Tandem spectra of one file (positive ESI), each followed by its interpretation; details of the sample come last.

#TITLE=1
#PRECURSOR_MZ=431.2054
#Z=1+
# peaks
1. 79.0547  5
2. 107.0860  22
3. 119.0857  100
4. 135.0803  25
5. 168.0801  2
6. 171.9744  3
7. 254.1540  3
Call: Composition C24H31O7+; not identified further. Confidence 0.98. It comes off at 245 s.
Annotated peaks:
  135.0803 C9H11O+
  119.0857 C9H11+
  107.0860 C8H11+
  79.0547 C6H7+

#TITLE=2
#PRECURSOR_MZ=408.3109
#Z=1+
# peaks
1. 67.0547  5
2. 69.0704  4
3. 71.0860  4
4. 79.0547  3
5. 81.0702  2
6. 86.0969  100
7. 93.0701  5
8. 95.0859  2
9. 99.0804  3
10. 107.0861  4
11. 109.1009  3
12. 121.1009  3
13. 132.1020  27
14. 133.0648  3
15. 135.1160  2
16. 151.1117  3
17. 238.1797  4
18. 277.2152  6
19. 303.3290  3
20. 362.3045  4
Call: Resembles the [M+H]+ spectrum of FA 16:2 amide of leucine (m/z 366.3003); the precursor differs by +C2H2O. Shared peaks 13, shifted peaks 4. Formula C24H41NO4, [M+H]+. The scaffold is a hypothesis. It comes off at 269 s.
Annotated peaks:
  151.1117 C10H15O+
  133.0648 C9H9O+
  132.1020 C6H14NO2+
  121.1009 C9H13+
  109.1009 C8H13+
  107.0861 C8H11+
  99.0804 C6H11O+
  95.0859 C7H11+
  93.0701 C7H9+
  86.0969 C5H12N+
  81.0702 C6H9+
  79.0547 C6H7+
  71.0860 C5H11+
  69.0704 C5H9+
  67.0547 C5H7+

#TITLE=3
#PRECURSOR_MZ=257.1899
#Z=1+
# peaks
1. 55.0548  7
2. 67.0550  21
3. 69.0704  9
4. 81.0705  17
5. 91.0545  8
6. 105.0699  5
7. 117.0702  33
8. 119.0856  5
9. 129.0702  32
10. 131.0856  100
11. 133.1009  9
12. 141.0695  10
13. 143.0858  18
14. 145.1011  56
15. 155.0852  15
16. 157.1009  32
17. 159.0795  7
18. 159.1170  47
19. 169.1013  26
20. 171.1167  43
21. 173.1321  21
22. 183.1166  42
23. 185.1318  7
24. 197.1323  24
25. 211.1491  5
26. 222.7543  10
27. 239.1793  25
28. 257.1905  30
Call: Composition C18H25O+; not identified further. Confidence 1.00. It comes off at 246 s.
Annotated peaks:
  257.1905 C18H25O+ (precursor)
  239.1793 C18H23+
  211.1491 C16H19+
  197.1323 C15H17+
  183.1166 C14H15+
  173.1321 C13H17+
  171.1167 C13H15+
  169.1013 C13H13+
  159.1170 C12H15+
  157.1009 C12H13+
  155.0852 C12H11+
  145.1011 C11H13+
  143.0858 C11H11+
  141.0695 C11H9+
  133.1009 C10H13+
  131.0856 C10H11+
  129.0702 C10H9+
  119.0856 C9H11+
  117.0702 C9H9+
  105.0699 C8H9+
  91.0545 C7H7+
  81.0705 C6H9+
  69.0704 C5H9+
  67.0550 C5H7+
  55.0548 C4H7+

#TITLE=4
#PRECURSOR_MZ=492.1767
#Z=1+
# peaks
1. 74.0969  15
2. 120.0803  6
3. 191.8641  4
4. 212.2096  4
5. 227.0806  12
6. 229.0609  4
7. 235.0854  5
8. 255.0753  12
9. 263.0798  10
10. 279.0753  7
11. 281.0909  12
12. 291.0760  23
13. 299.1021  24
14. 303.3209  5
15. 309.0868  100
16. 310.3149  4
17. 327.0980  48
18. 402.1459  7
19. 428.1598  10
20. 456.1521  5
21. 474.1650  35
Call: C26H26N3O7+; most likely C26H25N3O7 as [M+H]+. No structure assigned. Class: Carboxylic acids and derivatives. Confidence 0.98. It comes off at 253 s.
Annotated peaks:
  402.1459 C23H20N3O4+
  327.0980 C17H15N2O5+
  309.0868 C17H13N2O4+
  281.0909 C13H15NO6+•
  255.0753 C11H13NO6+•
  229.0609 C12H9N2O3+
  120.0803 C8H10N+
  74.0969 C4H12N+

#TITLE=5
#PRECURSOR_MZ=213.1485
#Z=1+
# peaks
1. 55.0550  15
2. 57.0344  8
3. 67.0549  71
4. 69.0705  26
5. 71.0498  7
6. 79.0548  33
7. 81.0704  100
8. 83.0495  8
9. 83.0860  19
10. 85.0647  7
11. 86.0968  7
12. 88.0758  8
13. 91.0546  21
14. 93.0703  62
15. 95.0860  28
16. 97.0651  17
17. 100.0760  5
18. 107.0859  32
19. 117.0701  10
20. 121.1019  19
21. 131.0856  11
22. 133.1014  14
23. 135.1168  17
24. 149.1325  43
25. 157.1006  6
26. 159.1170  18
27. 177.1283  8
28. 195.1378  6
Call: Composition C12H21O3+; not identified further. Confidence 1.00. It comes off at 248 s.
Annotated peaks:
  195.1378 C12H19O2+
  177.1283 C12H17O+
  159.1170 C12H15+
  149.1325 C11H17+
  135.1168 C10H15+
  133.1014 C10H13+
  131.0856 C10H11+
  121.1019 C9H13+
  117.0701 C9H9+
  107.0859 C8H11+
  97.0651 C6H9O+
  95.0860 C7H11+
  93.0703 C7H9+
  91.0546 C7H7+
  85.0647 C5H9O+
  83.0860 C6H11+
  83.0495 C5H7O+
  81.0704 C6H9+
  79.0548 C6H7+
  71.0498 C4H7O+
  69.0705 C5H9+
  67.0549 C5H7+
  57.0344 C3H5O+
  55.0550 C4H7+

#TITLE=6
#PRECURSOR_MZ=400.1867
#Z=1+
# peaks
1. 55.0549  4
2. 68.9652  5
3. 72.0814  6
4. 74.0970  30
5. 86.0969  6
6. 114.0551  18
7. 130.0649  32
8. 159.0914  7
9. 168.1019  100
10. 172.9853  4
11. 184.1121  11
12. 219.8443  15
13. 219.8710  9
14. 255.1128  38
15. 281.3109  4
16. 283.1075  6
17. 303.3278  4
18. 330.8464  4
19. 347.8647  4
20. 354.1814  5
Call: Ion formula probably C21H26N3O5+. Confidence 0.51. It comes off at 245 s.
Annotated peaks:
  354.1814 C20H24N3O3+
  283.1075 C16H15N2O3+
  255.1128 C15H15N2O2+
  184.1121 C13H14N+
  168.1019 C9H14NO2+
  159.0914 C10H11N2+
  130.0649 C9H8N+
  114.0551 C5H8NO2+
  86.0969 C5H12N+
  74.0970 C4H12N+
  72.0814 C4H10N+
  55.0549 C4H7+

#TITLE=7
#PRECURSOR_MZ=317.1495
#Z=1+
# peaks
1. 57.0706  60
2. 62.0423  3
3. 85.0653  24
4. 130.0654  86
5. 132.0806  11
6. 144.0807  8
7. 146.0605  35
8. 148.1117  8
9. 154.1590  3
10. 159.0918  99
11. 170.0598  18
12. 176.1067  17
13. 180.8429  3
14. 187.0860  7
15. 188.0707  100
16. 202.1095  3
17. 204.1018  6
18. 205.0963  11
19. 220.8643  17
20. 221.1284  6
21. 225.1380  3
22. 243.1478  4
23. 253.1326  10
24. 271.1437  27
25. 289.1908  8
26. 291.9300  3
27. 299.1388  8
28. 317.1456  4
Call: C17H21N2O4+; most likely C17H20N2O4 as [M+H]+. No structure assigned. Confidence 0.99. It comes off at 275 s.
Chance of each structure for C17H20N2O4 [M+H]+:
  CCC(C)C(=O)C(=O)NC(Cc1c[nH]c2ccccc12)C(=O)O, p=18%
  CC(C)CC(=O)C(=O)NC(Cc1c[nH]c2ccccc12)C(=O)O (in silico), p=9%
  none of these, p=73%
Annotated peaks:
  299.1388 C17H19N2O3+
  271.1437 C16H19N2O2+
  221.1284 C12H17N2O2+
  204.1018 C12H14NO2+
  188.0707 C11H10NO2+
  176.1067 C11H14NO+
  170.0598 C11H8NO+
  159.0918 C10H11N2+
  148.1117 C10H14N+
  146.0605 C9H8NO+
  144.0807 C10H10N+
  132.0806 C9H10N+
  130.0654 C9H8N+
  85.0653 C5H9O+
  57.0706 C4H9+

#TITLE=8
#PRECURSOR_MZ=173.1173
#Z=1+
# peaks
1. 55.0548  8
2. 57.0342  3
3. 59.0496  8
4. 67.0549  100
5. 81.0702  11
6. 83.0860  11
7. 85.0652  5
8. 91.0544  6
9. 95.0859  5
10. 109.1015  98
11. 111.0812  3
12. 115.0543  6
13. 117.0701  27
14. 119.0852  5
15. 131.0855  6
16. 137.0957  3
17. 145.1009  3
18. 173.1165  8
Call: Composition C9H17O3+; not identified further. Confidence 1.00. It comes off at 262 s.
Annotated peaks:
  173.1165 C9H17O3+ (precursor)
  119.0852 C9H11+
  109.1015 C8H13+
  95.0859 C7H11+
  91.0544 C7H7+
  85.0652 C5H9O+
  83.0860 C6H11+
  81.0702 C6H9+
  67.0549 C5H7+
  59.0496 C3H7O+
  55.0548 C4H7+

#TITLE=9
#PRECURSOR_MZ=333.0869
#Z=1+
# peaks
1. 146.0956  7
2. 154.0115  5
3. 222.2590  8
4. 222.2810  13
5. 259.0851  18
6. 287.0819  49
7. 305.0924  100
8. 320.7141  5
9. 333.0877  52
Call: C19H13N2O4+; most likely C19H12N2O4 as [M+H]+. No structure assigned. Class: Harmala alkaloids. Confidence 0.98. It comes off at 276 s.
Chance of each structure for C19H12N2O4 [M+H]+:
  O=C(O)c1cc2c([nH]c3ccccc32)c(C(=O)c2ccc(O)cc2)n1 (in silico), p=18%
  none of these, p=82%
Annotated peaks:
  333.0877 C19H13N2O4+ (precursor)
  305.0924 C18H13N2O3+
  287.0819 C18H11N2O2+

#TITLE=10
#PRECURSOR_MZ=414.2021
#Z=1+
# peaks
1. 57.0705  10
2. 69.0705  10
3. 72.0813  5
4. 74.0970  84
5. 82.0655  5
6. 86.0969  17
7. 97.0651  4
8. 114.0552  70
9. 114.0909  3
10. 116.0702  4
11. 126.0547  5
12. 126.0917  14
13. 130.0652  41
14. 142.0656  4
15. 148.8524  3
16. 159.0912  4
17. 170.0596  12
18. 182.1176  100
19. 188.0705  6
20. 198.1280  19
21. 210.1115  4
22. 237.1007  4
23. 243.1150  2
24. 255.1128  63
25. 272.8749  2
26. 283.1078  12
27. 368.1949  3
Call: C22H28N3O5+; most likely C22H27N3O5 as [M+H]+. No structure assigned. Confidence 0.76. It comes off at 264 s.
Annotated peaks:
  283.1078 C16H15N2O3+
  255.1128 C15H15N2O2+
  198.1280 C14H16N+
  188.0705 C11H10NO2+
  182.1176 C10H16NO2+
  170.0596 C11H8NO+
  159.0912 C10H11N2+
  130.0652 C9H8N+
  126.0917 C7H12NO+
  126.0547 C6H8NO2+
  114.0552 C5H8NO2+
  97.0651 C6H9O+
  86.0969 C5H12N+
  82.0655 C5H8N+
  74.0970 C4H12N+
  72.0813 C4H10N+
  69.0705 C5H9+
  57.0705 C4H9+

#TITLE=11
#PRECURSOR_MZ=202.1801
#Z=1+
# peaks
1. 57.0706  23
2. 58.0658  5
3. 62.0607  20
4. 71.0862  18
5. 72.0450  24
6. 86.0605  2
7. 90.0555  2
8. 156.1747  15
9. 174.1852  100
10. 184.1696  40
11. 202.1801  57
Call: C11H24NO2+; most likely C11H23NO2 as [M+H]+. No structure assigned. Class: Carboxylic acids and derivatives. Confidence 0.99. It comes off at 254 s.
Chance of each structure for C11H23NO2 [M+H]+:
  CCCCCCCCN(C=O)CCO (in silico), p=19%
  none of these, p=81%
Annotated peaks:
  202.1801 C11H24NO2+ (precursor)
  184.1696 C11H22NO+
  174.1852 C10H24NO+
  156.1747 C10H22N+
  72.0450 C3H6NO+
  71.0862 C5H11+
  62.0607 C2H8NO+
  58.0658 C3H8N+
  57.0706 C4H9+

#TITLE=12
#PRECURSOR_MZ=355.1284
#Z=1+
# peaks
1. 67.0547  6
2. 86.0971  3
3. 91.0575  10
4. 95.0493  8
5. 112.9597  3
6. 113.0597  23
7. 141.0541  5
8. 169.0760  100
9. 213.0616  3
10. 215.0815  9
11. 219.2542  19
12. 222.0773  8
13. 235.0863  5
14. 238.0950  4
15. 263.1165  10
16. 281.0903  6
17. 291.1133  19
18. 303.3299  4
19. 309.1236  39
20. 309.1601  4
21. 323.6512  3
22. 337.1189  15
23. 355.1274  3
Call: Ion formula probably C19H19N2O5+. Confidence 0.51. It comes off at 244 s.
Annotated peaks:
  355.1274 C19H19N2O5+ (precursor)
  337.1189 C19H17N2O4+
  309.1236 C18H17N2O3+
  291.1133 C18H15N2O2+
  235.0863 C15H11N2O+
  222.0773 C11H12NO4+
  215.0815 C12H11N2O2+
  169.0760 C11H9N2+
  141.0541 C7H9O3+
  113.0597 C6H9O2+
  95.0493 C6H7O+
  67.0547 C5H7+

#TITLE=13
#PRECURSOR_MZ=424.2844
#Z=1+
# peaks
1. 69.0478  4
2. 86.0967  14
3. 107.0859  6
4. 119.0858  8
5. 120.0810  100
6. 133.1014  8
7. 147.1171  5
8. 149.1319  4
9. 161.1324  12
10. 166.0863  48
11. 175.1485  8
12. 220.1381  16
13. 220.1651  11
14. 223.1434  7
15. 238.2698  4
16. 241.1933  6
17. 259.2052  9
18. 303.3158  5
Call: C27H38NO3+; most likely C27H37NO3 as [M+H]+. No structure assigned. Class: Carboxylic acids and derivatives. Confidence 0.91. It comes off at 275 s.
Annotated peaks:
  175.1485 C13H19+
  166.0863 C9H12NO2+
  161.1324 C12H17+
  149.1319 C11H17+
  147.1171 C11H15+
  133.1014 C10H13+
  120.0810 C8H10N+
  119.0858 C9H11+
  107.0859 C8H11+
  86.0967 C5H12N+

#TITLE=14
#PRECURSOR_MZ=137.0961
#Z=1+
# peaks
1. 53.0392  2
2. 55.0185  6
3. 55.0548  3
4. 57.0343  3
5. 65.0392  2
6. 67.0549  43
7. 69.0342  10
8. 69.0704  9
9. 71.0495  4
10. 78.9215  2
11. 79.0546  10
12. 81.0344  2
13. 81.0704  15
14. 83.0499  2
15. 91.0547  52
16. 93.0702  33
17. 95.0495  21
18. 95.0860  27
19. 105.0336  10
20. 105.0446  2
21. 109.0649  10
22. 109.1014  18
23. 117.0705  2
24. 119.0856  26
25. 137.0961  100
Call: Composition C9H13O+; not identified further. Confidence 1.00. It comes off at 262 s.
Annotated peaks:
  137.0961 C9H13O+ (precursor)
  119.0856 C9H11+
  109.1014 C8H13+
  109.0649 C7H9O+
  95.0860 C7H11+
  95.0495 C6H7O+
  93.0702 C7H9+
  91.0547 C7H7+
  81.0704 C6H9+
  81.0344 C5H5O+
  79.0546 C6H7+
  71.0495 C4H7O+
  69.0704 C5H9+
  69.0342 C4H5O+
  67.0549 C5H7+
  65.0392 C5H5+
  57.0343 C3H5O+
  55.0548 C4H7+
  55.0185 C3H3O+
  53.0392 C4H5+

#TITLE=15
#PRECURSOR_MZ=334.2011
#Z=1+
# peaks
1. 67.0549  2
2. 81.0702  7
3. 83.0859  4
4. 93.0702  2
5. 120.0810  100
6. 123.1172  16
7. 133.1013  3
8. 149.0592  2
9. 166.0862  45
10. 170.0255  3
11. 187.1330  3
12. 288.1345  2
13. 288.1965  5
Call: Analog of 3-hydroxynonanoyl phenylalanine (CCCCCCC(O)CC(=O)NC(Cc1ccccc1)C(=O)O); mass difference +12.0000, +C. (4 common, 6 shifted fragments) Likely C19H27NO4, observed as [M+H]+. Treat the relationship as a lead only. It comes off at 253 s.
Annotated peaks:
  288.1965 C18H26NO2+
  166.0862 C9H12NO2+
  149.0592 C9H9O2+
  133.1013 C10H13+
  123.1172 C9H15+
  120.0810 C8H10N+
  93.0702 C7H9+
  81.0702 C6H9+
  67.0549 C5H7+

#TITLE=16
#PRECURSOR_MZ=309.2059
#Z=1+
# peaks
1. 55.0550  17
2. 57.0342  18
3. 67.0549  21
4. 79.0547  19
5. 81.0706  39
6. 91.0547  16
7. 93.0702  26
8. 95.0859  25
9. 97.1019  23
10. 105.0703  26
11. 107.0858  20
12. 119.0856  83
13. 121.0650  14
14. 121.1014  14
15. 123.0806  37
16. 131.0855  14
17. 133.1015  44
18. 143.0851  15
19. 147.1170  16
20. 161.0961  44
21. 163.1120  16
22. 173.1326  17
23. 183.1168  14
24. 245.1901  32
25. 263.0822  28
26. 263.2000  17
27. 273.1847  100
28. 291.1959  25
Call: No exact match. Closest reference: FA 18:2;O3 ([M+H-H2O]+ 311.2217), shifted by -2.0157 (-H2). 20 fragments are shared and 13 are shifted. That gives C18H29O4+. The scaffold is a hypothesis. It comes off at 249 s.
Annotated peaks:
  291.1959 C18H27O3+
  273.1847 C18H25O2+
  173.1326 C13H17+
  163.1120 C11H15O+
  161.0961 C11H13O+
  147.1170 C11H15+
  143.0851 C11H11+
  133.1015 C10H13+
  131.0855 C10H11+
  123.0806 C8H11O+
  121.1014 C9H13+
  121.0650 C8H9O+
  119.0856 C9H11+
  107.0858 C8H11+
  105.0703 C8H9+
  97.1019 C7H13+
  95.0859 C7H11+
  93.0702 C7H9+
  91.0547 C7H7+
  81.0706 C6H9+
  79.0547 C6H7+
  67.0549 C5H7+
  55.0550 C4H7+

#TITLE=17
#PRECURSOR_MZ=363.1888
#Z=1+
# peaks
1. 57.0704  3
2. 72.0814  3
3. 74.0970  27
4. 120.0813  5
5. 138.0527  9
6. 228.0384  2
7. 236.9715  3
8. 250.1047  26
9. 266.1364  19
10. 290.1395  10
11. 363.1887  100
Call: C17H28N2NaO5+; most likely C17H28N2O5 as [M+Na]+. No structure assigned. Class: Carboxylic acids and derivatives. Confidence 0.99. It comes off at 264 s.
Annotated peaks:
  363.1887 C17H28N2NaO5+ (precursor)
  290.1395 C16H20NO4+
  266.1364 C12H21NNaO4+
  250.1047 C11H17NNaO4+
  138.0527 C5H9NNaO2+
  120.0813 C8H10N+
  74.0970 C4H12N+
  72.0814 C4H10N+
  57.0704 C4H9+

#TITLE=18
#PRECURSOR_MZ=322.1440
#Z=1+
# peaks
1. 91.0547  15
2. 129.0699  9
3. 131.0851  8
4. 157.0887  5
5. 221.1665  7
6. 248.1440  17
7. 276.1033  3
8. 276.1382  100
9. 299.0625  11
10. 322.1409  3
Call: C20H20NO3+; most likely C20H19NO3 as [M+H]+. No structure assigned. Confidence 0.94. It comes off at 282 s.
Annotated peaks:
  322.1409 C20H20NO3+ (precursor)
  276.1382 C19H18NO+
  248.1440 C18H18N+
  131.0851 C10H11+
  129.0699 C10H9+
  91.0547 C7H7+

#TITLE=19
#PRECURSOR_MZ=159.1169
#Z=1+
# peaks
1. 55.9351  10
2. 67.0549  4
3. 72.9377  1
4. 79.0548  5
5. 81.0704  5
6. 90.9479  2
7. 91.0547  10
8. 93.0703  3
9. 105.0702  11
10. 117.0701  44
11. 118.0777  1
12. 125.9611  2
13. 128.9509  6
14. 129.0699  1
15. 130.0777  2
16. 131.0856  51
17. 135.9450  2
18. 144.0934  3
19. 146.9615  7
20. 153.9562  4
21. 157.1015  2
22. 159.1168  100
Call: Composition C12H15+; not identified further. Confidence 1.00. It comes off at 247 s.
Annotated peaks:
  159.1168 C12H15+ (precursor)
  131.0856 C10H11+
  117.0701 C9H9+
  105.0702 C8H9+
  93.0703 C7H9+
  91.0547 C7H7+
  81.0704 C6H9+
  79.0548 C6H7+
  67.0549 C5H7+

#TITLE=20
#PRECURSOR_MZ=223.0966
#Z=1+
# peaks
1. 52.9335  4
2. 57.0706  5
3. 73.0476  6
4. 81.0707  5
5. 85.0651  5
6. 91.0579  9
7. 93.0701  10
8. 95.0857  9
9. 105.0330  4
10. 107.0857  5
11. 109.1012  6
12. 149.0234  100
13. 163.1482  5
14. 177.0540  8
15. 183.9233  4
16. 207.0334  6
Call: C12H15O4+; most likely C12H14O4 as [M+H]+. No structure assigned. Class: Benzene and substituted derivatives. Confidence 0.94. It comes off at 276 s.
Chance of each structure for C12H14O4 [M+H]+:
  Diethyl phthalate, CCOC(=O)c1ccccc1C(=O)OCC, p=29%
  Monobutyl phthalate, CCCCOC(=O)c1ccccc1C(=O)O, p=12%
  none of these, p=59%
Annotated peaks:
  177.0540 C10H9O3+
  149.0234 C8H5O3+
  109.1012 C8H13+
  107.0857 C8H11+
  105.0330 C7H5O+
  95.0857 C7H11+
  93.0701 C7H9+
  85.0651 C5H9O+
  81.0707 C6H9+
  57.0706 C4H9+

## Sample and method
Listed for the study as a whole: Botrytis cinerea, Bacillus subtilis
Acquired on: Q Exactive HF
This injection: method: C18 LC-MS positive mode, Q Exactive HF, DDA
Project: Botrytis-Bacillus - Interaction
